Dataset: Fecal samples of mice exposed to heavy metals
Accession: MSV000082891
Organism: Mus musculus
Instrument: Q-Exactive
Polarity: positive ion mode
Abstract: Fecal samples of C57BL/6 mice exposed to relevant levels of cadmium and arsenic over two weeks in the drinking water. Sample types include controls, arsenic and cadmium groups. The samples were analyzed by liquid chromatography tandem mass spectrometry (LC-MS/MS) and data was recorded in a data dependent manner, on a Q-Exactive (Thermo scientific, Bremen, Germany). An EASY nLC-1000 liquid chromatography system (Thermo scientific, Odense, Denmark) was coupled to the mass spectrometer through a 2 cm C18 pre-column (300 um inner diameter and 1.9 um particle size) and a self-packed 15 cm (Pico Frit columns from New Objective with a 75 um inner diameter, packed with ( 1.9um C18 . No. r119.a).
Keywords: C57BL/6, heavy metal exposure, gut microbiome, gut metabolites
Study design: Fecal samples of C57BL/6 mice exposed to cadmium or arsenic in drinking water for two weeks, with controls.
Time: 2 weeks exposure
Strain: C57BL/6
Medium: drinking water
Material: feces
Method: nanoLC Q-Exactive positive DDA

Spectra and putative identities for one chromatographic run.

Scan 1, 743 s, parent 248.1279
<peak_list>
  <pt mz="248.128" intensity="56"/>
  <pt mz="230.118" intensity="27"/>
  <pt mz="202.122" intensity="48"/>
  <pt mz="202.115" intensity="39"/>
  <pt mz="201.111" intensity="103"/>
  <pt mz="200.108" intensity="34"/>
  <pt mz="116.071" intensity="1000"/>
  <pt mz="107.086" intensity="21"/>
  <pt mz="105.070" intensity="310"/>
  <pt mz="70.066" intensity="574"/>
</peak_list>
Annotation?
C14H17NO3, [M+H]+, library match (level 2). SMILES O=C(O)C1CCCN1C(=O)CCc1ccccc1.
Fragment ions: 248.128 = C14H18NO3+ precursor | 202.122 = C13H16NO+ | 116.071 = C5H10NO2+ | 105.070 = C8H9+ | 70.066 = C4H8N+ pyrrolinium (proline/pyrrolidine immonium)

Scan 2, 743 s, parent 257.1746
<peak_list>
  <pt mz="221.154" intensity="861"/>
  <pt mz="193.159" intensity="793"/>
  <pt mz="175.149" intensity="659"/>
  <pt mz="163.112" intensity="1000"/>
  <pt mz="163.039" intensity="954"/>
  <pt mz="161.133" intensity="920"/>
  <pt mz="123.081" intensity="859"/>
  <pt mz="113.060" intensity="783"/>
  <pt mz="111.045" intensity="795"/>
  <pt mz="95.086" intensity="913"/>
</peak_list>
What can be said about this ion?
Composition C14H25O4+; not identified further. Confidence 1.00.
Fragment ions: 221.154 = C14H21O2+ | 193.159 = C13H21O+ | 175.149 = C13H19+ | 163.112 = C11H15O+ | 161.133 = C12H17+ | 123.081 = C8H11O+ | 113.060 = C6H9O2+ | 111.045 = C6H7O2+ | 95.086 = C7H11+

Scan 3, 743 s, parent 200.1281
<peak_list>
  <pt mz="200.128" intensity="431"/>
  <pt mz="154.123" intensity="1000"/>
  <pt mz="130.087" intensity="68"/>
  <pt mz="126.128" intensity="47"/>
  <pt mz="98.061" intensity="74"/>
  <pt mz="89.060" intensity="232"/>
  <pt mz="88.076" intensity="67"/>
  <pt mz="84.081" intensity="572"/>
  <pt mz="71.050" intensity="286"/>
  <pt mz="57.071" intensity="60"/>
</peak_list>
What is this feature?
Composition C10H18NO3+; not identified further. Confidence 1.00.
Fragment ions: 200.128 = C10H18NO3+ precursor | 154.123 = C9H16NO+ | 130.087 = C6H12NO2+ | 126.128 = C8H16N+ | 98.061 = C5H8NO+ | 89.060 = C4H9O2+ | 88.076 = C4H10NO+ | 84.081 = C5H10N+ | 71.050 = C4H7O+ | 57.071 = C4H9+
